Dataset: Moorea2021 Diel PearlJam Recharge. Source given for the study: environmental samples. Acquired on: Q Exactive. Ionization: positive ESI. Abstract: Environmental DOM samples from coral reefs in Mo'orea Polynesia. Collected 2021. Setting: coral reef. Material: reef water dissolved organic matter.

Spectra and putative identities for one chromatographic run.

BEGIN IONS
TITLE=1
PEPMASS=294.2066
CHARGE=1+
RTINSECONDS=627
221.118 100 C13H17O3+ (loss of C4H11N)
203.107 37
161.096 29 C11H13O+
165.055 16 C9H9O3+
175.112 7 C12H15O+
179.107 7 C11H15O2+
262.105 4
89.060 4
277.179 3
151.097 3
87.045 2
END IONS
The ion is C17H28NO3+. (p = 1.00)

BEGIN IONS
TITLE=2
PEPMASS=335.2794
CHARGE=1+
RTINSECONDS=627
89.060 100
133.086 37
195.123 23 C8H19O5+
85.101 22 C6H13+
335.280 8 precursor
177.112 6
151.097 6 C6H15O4+
107.070 6 C4H11O3+
83.086 5 C6H11+
81.070 3
95.085 3
281.266 3
264.240 3
179.163 2
178.159 2
246.230 2
END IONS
Ion C18H39O5+, likely [M+H]+ of C18H38O5; structure open. (p = 0.99).
Chance of each structure for C18H38O5 [M+H]+: 2-[2-[2-(2-decoxyethoxy)ethoxy]ethoxy]ethanol, CCCCCCCCCCOCCOCCOCCOCCO: 0.30; 2-[2-[2-[2-(3-methylnonoxy)ethoxy]ethoxy]ethoxy]ethanol, CCCCCCC(C)CCOCCOCCOCCOCCO: 0.07; 2-[2-[2-[2-(8-methylnonoxy)ethoxy]ethoxy]ethoxy]ethanol, CC(C)CCCCCCCOCCOCCOCCOCCO: 0.06; 2-[2-[2-[2-(7-methylnonoxy)ethoxy]ethoxy]ethoxy]ethanol, CCC(C)CCCCCCOCCOCCOCCOCCO: 0.03; not listed: 0.54

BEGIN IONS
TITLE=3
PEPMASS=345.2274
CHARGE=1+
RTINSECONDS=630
111.044 100 C6H7O2+
129.055 66 C6H9O3+
115.076 49 C6H11O2+
143.070 45 C7H11O3+
161.081 42 C7H13O4+
153.128 38 C10H17O+
135.117 29 C10H15+
101.060 27 C5H9O2+
185.154 20 C11H21O2+
83.049 19 C5H7O+
97.065 17 C6H9O+
147.065 15 C6H11O4+
107.086 12 C8H11+
81.070 11 C6H9+
95.086 11 C7H11+
109.101 11 C8H13+
281.175 10 C16H25O4+ (loss of C2H8O2)
83.086 10 C6H11+
END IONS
Ion C18H33O6+, likely [M+H]+ of C18H32O6; structure open. Class: Fatty Acyls. (p = 0.99)

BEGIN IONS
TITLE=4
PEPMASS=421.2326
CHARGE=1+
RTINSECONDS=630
421.233 100 precursor
146.982 27 C2H5NaO4P+
321.144 27 C12H27NaO6P+
221.055 9 C6H15NaO5P+
203.044 5 C6H13NaO4P+
141.089 1 C6H14NaO2+
80.948 1
95.085 1
90.977 1
133.101 1
109.065 1
121.101 1
END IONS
Ion C18H39NaO7P+, likely [M+Na]+ of C18H39O7P; structure open. (p = 1.00).
Chance of each structure for C18H39O7P [M+Na]+: Tri(butoxyethyl)phosphate, CCCCOCCOP(=O)(OCCOCCCC)OCCOCCCC: 0.17; not listed: 0.83

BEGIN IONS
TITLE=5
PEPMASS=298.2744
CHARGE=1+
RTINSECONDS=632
141.128 100 C9H17O+
81.070 98 C6H9+
298.276 91 precursor
119.086 85 C9H11+
263.237 84 C18H31O+ (loss of H2O + NH3)
97.101 80 C7H13+
95.086 74 C7H11+
83.086 74 C6H11+
245.227 70 C18H29+ (loss of 2 H2O + NH3)
109.101 69 C8H13+
123.117 58 C9H15+
111.117 52 C8H15+
107.086 46 C8H11+
281.248 41 C18H33O2+ (loss of NH3)
253.253 40 C17H33O+ (loss of CH3NO)
133.101 39 C10H13+
121.101 36 C9H13+
147.117 29 C11H15+
END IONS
The ion is C18H36NO2+. Class: Fatty Acyls. (p = 1.00)

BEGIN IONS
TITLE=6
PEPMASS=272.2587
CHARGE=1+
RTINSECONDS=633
272.259 100 precursor
240.232 94 C15H30NO+ (loss of CH4O)
254.248 71 C16H32NO+ (loss of H2O)
255.232 68 C16H31O2+ (loss of NH3)
230.248 48 C14H32NO+ (loss of C2H2O)
227.176 44
81.070 36 C6H9+
95.086 35 C7H11+
109.101 35 C8H13+
83.086 22 C6H11+
123.117 21 C9H15+
156.102 21
209.167 18
212.152 17
254.161 15
90.055 15 C3H8NO2+
97.101 15 C7H13+
100.112 15 C6H14N+
END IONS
Ion C16H34NO2+, likely [M+H]+ of C16H33NO2; structure open. (p = 0.92).
Chance of each structure for C16H33NO2 [M+H]+: Myristoyl Ethanolamide, CCCCCCCCCCCCCC(=O)NCCO: 0.11; not listed: 0.89

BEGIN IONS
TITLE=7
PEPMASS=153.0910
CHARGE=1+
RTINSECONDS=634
153.091 100 precursor
107.086 60 C8H11+ (loss of CH2O2)
93.070 53 C7H9+ (loss of C2H4O2)
109.065 50 C7H9O+ (loss of C2H4O)
135.081 43 C9H11O+ (loss of H2O)
117.070 41 C9H9+ (loss of 2 H2O)
112.087 39
79.055 19 C6H7+ (loss of C3H6O2)
111.080 19 C7H11O+ (loss of C2H2O)
95.049 15 C6H7O+ (loss of C3H6O)
111.092 12
110.071 11
81.070 10 C6H9+ (loss of C3H4O2)
91.054 10 C7H7+ (loss of C2H6O2)
95.060 7
136.087 7
95.086 7 C7H11+ (loss of C2H2O2)
109.101 6 C8H13+ (loss of CO2)
END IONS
The ion is C9H13O2+. (p = 1.00)

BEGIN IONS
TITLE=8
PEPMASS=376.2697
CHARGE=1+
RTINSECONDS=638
143.070 100 C7H11O3+
111.081 57 C7H11O+
175.097 48 C8H15O4+
125.060 46 C7H9O2+
157.086 33 C8H13O3+
153.128 20 C10H17O+
97.065 16 C6H9O+
129.091 15 C7H13O2+
135.117 13 C10H15+
185.154 12 C11H21O2+
295.191 11 C17H27O4+ (loss of C2H11NO2)
99.081 9 C6H11O+
345.228 9 C18H33O6+ (loss of CH5N)
79.055 8 C6H7+
161.081 7 C7H13O4+
111.044 7 C6H7O2+
173.118 7 C9H17O3+
189.112 6 C9H17O4+
END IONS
Ion C19H38NO6+, likely [M+NH4]+ of C19H34O6; structure open. Class: Fatty Acyls. (p = 0.98)

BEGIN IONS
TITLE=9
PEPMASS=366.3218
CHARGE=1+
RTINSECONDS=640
89.060 100
85.101 92 C6H13+
349.296 53 C19H41O5+ (loss of NH3)
133.086 36
133.029 26
273.243 18 C16H33O3+ (loss of C3H11NO2)
195.123 17 C8H19O5+
185.190 13 C12H25O+
141.164 13 C10H21+
99.117 12 C7H15+
83.086 12 C6H11+
229.217 12
111.117 10 C8H15+
117.091 10 C6H13O2+
103.075 10 C5H11O2+
87.044 9 C4H7O2+
113.096 7 C7H13O+
191.128 7 C9H19O4+
END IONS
Ion C19H44NO5+, likely [M+NH4]+ of C19H40O5; structure open. (p = 0.97)

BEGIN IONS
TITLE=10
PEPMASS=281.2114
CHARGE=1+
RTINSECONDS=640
153.091 100 C9H13O2+
107.086 16 C8H11+
109.065 12 C7H9O+
135.081 10 C9H11O+
93.070 9 C7H9+
117.070 7 C9H9+
281.211 3 precursor
79.054 3
END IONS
The ion is C17H29O3+. (p = 1.00)

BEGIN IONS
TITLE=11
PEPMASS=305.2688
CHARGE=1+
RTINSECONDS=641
89.060 100
85.101 34 C6H13+
81.070 11 C6H9+
83.086 11 C6H11+
245.190 10
87.044 8 C4H7O2+
131.107 7 C7H15O2+
273.185 7
217.105 7
137.133 5 C10H17+
203.089 5
97.101 5 C7H13+
189.074 5
231.120 5
95.086 4 C7H11+
107.086 4 C8H11+
175.058 4
147.102 4
END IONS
Ion C17H37O4+, likely [M+H]+ of C17H36O4; structure open. (p = 0.96).
Chance of each structure for C17H36O4 [M+H]+: CCCCCCCCCCOCCOCCOCC(C)O (in silico): 0.17; CCCCCCCCCCOCCOCCOCCCO (in silico): 0.03; not listed: 0.80

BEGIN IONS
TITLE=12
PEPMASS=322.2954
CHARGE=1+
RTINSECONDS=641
89.060 100
85.101 32 C6H13+
131.107 15 C7H15O2+
229.217 15 C14H29O2+ (loss of C3H11NO2)
305.269 14 C17H37O4+ (loss of NH3)
83.086 7 C6H11+
147.102 6 C7H15O3+
87.044 6 C4H7O2+
287.259 6 C17H35O3+ (loss of H2O + NH3)
151.097 4 C6H15O4+
117.055 4
103.076 4
165.113 3
107.071 3
97.101 2
END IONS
Ion C17H40NO4+, likely [M+NH4]+ of C17H36O4; structure open. (p = 0.99).
Chance of each structure for C17H36O4 [M+NH4]+: CCCCCCCCCCOCCOCCOCC(C)O (in silico): 0.16; not listed: 0.84

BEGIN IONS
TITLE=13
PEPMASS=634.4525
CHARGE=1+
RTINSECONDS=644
89.060 100 C4H9O2+ (*CCOCCO)
133.086 73 C6H13O3+ (*CCOCCOCCO)
291.232 40 C19H31O2+ (*CCOCCOc1ccc(CCCCCCCCC)cc1)
247.206 26 C17H27O+ (*CCOc1ccc(CCCCCCCCC)cc1)
121.065 23 C8H9O+
177.113 19 C8H17O4+ (*CCOCCOCCOCCO)
87.044 18 C4H7O2+
85.101 17 C6H13+ (*CCCCCC)
165.091 13 C10H13O2+
617.427 12 C33H61O10+ (loss of NH3)
147.081 11 C10H11O+
149.096 10 C10H13O+
335.259 8 C21H35O3+ (*CCOCCOCCOc1ccc(CCCCCCCCC)cc1)
131.070 7 C6H11O3+
135.081 7 C9H11O+
209.118 6 C12H17O3+
163.112 6 C11H15O+
491.286 5 C24H43O10+ (*c1ccc(OCCOCCOCCOCCOCCOCCOCCOCCOCCO)cc1)
END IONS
Nonoxynol-9, C33H60O10, [M+NH4]+, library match (level 2). SMILES CCCCCCCCCc1ccc(OCCOCCOCCOCCOCCOCCOCCOCCOCCO)cc1

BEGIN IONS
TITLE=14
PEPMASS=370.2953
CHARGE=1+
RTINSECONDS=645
227.128 100 C12H19O4+
121.065 68 C8H9O+
165.091 51 C10H13O2+
89.060 26
118.086 21
85.101 18 C6H13+
133.086 18
93.070 9 C7H9+
139.075 7 C8H11O2+
209.118 4
147.081 4
95.049 4
183.102 2
END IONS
The ion is C21H40NO4+. Class: Phenol ethers. (p = 1.00)

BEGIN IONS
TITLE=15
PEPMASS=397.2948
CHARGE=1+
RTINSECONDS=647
121.065 100 C8H9O+
89.060 61
271.154 57 C14H23O5+
165.091 54 C10H13O2+
133.086 29
85.101 27 C6H13+
93.070 15 C7H9+
209.117 14 C12H17O3+
147.081 8 C10H11O+
247.206 7 C17H27O+
291.232 6 C19H31O2+
177.112 5
183.102 5 C10H15O3+
91.054 4 C7H7+
95.049 4
119.049 2
227.128 2
149.096 2
END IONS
The ion is C23H41O5+. (p = 1.00)

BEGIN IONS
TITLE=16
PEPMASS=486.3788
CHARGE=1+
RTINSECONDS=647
315.180 100 C16H27O6+
486.379 81 precursor
89.060 57
441.321 52 C25H45O6+ (loss of C2H7N)
121.065 42 C8H9O+
133.086 41
165.091 36 C10H13O2+
209.117 15 C12H17O3+
291.232 14
93.070 11 C7H9+
85.101 10 C6H13+
107.086 9 C8H11+
247.206 9 C17H27O+
149.096 9 C10H13O+
95.085 9 C7H11+
81.070 8 C6H9+
175.148 7 C13H19+
133.101 7 C10H13+
END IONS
Ion C27H52NO6+, likely [M+NH4]+ of C27H48O6; structure open. (p = 0.93)

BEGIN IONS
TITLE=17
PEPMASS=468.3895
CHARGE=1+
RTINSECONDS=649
89.060 100
85.101 35 C6H13+
229.217 19 C14H29O2+
133.086 16
131.107 11 C7H15O2+
177.113 8
283.175 8 C12H27O7+
451.363 8 C24H51O7+ (loss of NH3)
87.044 6 C4H7O2+
83.086 6 C6H11+
273.243 5
287.258 4
117.091 4
141.164 4
99.117 4
129.091 3
93.070 3
95.086 3
END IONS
Ion C24H54NO7+, likely [M+NH4]+ of C24H50O7; structure open. Class: Organooxygen compounds. (p = 0.97)

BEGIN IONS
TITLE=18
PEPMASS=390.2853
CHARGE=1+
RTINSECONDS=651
111.044 100 C6H7O2+
143.070 66 C7H11O3+
161.081 63 C7H13O4+
129.055 50 C6H9O3+
115.075 47 C6H11O2+
101.060 21 C5H9O2+
163.148 18 C12H19+
83.049 18 C5H7O+
181.159 17 C12H21O+
213.185 16 C13H25O2+
147.065 13 C6H11O4+
97.065 10 C6H9O+
359.243 9 C19H35O6+ (loss of CH5N)
309.206 8 C18H29O4+ (loss of C2H11NO2)
341.233 7 C19H33O5+ (loss of CH7NO)
327.217 6 C18H31O5+ (loss of C2H9NO)
81.070 4 C6H9+
107.086 4
END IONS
Ion C20H40NO6+, likely [M+NH4]+ of C20H36O6; structure open. (p = 1.00)

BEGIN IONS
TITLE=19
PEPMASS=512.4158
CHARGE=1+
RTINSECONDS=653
89.060 100 C4H9O2+
133.086 77 C6H13O3+
327.202 49 C14H31O8+
177.112 18 C8H17O4+
283.175 5 C12H27O7+
239.150 5 C10H23O6+
221.138 3
87.044 3
END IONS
Ion C26H58NO8+, likely [M+NH4]+ of C26H54O8; structure open. (p = 0.96).
Chance of each structure for C26H54O8 [M+NH4]+: Dodecylheptaglycol, CCCCCCCCCCCCOCCOCCOCCOCCOCCOCCOCCO: 0.30; CCCCCCCCCCC(C)OCCOCCOCCOCCOCCOCCOCCO (in silico): 0.05; not listed: 0.65

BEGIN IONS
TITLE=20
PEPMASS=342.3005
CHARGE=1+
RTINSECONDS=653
153.091 100 C9H13O2+
154.094 70
214.180 58 C12H24NO2+
198.185 48 C12H24NO+
95.086 35 C7H11+
127.112 27 C8H15O+
161.133 26 C12H17+
179.143 24 C12H19O+
109.101 22 C8H13+
81.070 21 C6H9+
297.226 16
107.086 16 C8H11+
197.153 14 C12H21O2+
109.065 13 C7H9O+
163.148 12 C12H19+
181.159 12 C12H21O+
215.165 11 C12H23O3+
97.101 11 C7H13+
END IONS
The ion is C20H40NO3+. (p = 0.91)

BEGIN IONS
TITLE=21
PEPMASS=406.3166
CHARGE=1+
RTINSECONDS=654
185.117 100 C10H17O3+
103.075 15 C5H11O2+
313.238 14 C18H33O4+ (loss of C3H11NO2)
169.122 12 C10H17O2+
95.086 9 C7H11+
127.112 7 C8H15O+
245.175 7 C13H25O4+
261.170 4 C13H25O5+
111.117 4
129.127 4
263.185 3
269.211 3
END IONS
Ion C21H44NO6+, likely [M+NH4]+ of C21H40O6; structure open. Class: Fatty Acyls. (p = 0.96)

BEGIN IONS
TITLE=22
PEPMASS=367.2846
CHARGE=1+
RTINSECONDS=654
95.049 100 C6H7O+
113.060 80 C6H9O2+
221.154 29 C14H21O2+
97.065 26 C6H9O+
121.101 24 C9H13+
203.143 13
185.133 10 C14H17+
111.117 9 C8H15+
145.101 8 C11H13+
109.101 7 C8H13+
119.086 7 C9H11+
223.169 7 C14H23O2+
239.164 6 C14H23O3+
161.133 6 C12H17+
129.127 6 C8H17O+
159.117 5 C12H15+
163.112 4 C11H15O+
147.081 3
END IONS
The ion is C22H39O4+. (p = 0.95)

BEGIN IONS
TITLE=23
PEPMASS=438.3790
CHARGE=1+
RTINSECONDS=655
89.060 100
133.086 76
239.149 49 C10H23O6+
421.353 47 C23H49O6+ (loss of NH3)
85.101 38 C6H13+
177.112 13
151.097 6 C6H15O4+
125.096 5 C8H13O+
195.122 5 C8H19O5+
143.107 4 C8H15O2+
111.117 4
149.024 4
83.086 3
97.101 3
99.117 3
125.133 3
87.044 3
315.289 2
END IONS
Ion C23H52NO6+, likely [M+NH4]+ of C23H48O6; structure open. (p = 0.99).
Chance of each structure for C23H48O6 [M+NH4]+: 2-[2-[2-[2-(2-tridecoxyethoxy)ethoxy]ethoxy]ethoxy]ethanol, CCCCCCCCCCCCCOCCOCCOCCOCCOCCO: 0.30; not listed: 0.70

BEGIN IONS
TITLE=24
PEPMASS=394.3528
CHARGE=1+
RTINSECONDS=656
89.060 100
195.123 92 C8H19O5+
377.327 77 C21H45O5+ (loss of NH3)
133.086 57
85.101 53 C6H13+
177.112 12
151.097 9 C6H15O4+
85.065 7 C5H9O+
107.070 7 C4H11O3+
111.117 5 C8H15+
87.044 4 C4H7O2+
83.086 4 C6H11+
97.101 3
103.039 3
99.117 3
163.097 3
113.132 2
113.096 2
END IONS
Ion C21H48NO5+, likely [M+NH4]+ of C21H44O5; structure open. Class: Organooxygen compounds. (p = 0.99).
Chance of each structure for C21H44O5 [M+NH4]+: 2-[2-[2-(2-tridecoxyethoxy)ethoxy]ethoxy]ethanol, CCCCCCCCCCCCCOCCOCCOCCOCCO: 0.39; 2-[2-[2-[2-(11-methyldodecoxy)ethoxy]ethoxy]ethoxy]ethanol, CC(C)CCCCCCCCCCOCCOCCOCCOCCO: 0.11; CCCCCCCCCC(C)CCOCCOCCOCCOCCO (in silico): 0.03; not listed: 0.47

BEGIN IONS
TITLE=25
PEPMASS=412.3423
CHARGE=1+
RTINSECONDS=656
163.076 100 C10H11O2+
95.049 76 C6H7O+
149.060 52 C9H9O2+
221.154 41 C14H21O2+
113.060 40 C6H9O2+
105.034 32 C7H5O+
203.143 21 C14H19O+
95.086 16 C7H11+
81.070 15 C6H9+
121.101 14 C9H13+
185.133 14 C14H17+
107.086 14 C8H11+
133.102 13 C10H13+
163.112 13 C11H15O+
145.102 12 C11H13+
97.065 12 C6H9O+
93.070 11 C7H9+
109.101 11 C8H13+
END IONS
Ion formula probably C24H46NO4+. (p = 0.63)

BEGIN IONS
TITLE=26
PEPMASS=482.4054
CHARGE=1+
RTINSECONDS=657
89.060 100
133.086 65
283.175 31 C12H27O7+
465.379 29 C25H53O7+ (loss of NH3)
85.101 26 C6H13+
177.112 19
301.060 12
223.064 8
225.062 7
225.043 6
299.059 6
239.150 5 C10H23O6+
227.041 4
300.062 4
111.117 4
97.101 4
357.068 4
195.123 4
END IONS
Ion C25H56NO7+, likely [M+NH4]+ of C25H52O7; structure open. (p = 0.96).
Chance of each structure for C25H52O7 [M+NH4]+: CCCCCCCCCCCCCOCCOCCOCCOCCOCCOCCO: 0.30; CC(C)CCCCCCCCCCOCCOCCOCCOCCOCCOCCO: 0.09; not listed: 0.61

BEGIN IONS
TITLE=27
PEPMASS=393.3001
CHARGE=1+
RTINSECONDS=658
113.060 100 C6H9O2+
95.049 94 C6H7O+
221.154 70 C14H21O2+
239.165 31 C14H23O3+
121.101 26 C9H13+
203.144 20 C14H19O+
81.070 18 C6H9+
109.101 14 C8H13+
119.086 13 C9H11+
185.133 13 C14H17+
137.133 12 C10H17+
95.085 11 C7H11+
145.101 11 C11H13+
203.106 10 C13H15O2+
93.070 10 C7H9+
105.070 9 C8H9+
175.112 9 C12H15O+
159.117 9 C12H15+
END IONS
The ion is C24H41O4+. (p = 0.95)

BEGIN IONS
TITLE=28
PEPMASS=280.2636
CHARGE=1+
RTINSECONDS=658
95.086 100 C7H11+
263.237 94 C18H31O+ (loss of NH3)
81.070 90 C6H9+
245.227 85 C18H29+ (loss of H2O + NH3)
280.264 72 precursor
109.101 69 C8H13+
83.086 47 C6H11+
97.101 41 C7H13+
123.117 39 C9H15+
133.101 32 C10H13+
121.101 30 C9H13+
147.117 29 C11H15+
135.117 27 C10H15+
107.086 25 C8H11+
161.133 25
93.070 25 C7H9+
149.133 24 C11H17+
114.091 21 C6H12NO+
END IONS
The ion is C18H34NO+. (p = 0.99)

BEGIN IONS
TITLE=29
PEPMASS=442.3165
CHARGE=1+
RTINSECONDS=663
117.055 100 C5H9O3+
299.150 18 C15H23O6+
165.091 13 C10H13O2+
121.065 10 C8H9O+
85.101 9 C6H13+
87.044 7 C4H7O2+
291.232 7 C19H31O2+
247.206 4 C17H27O+
221.118 4
135.081 4
161.081 3
153.091 2
END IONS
The ion is C24H44NO6+. (p = 1.00)
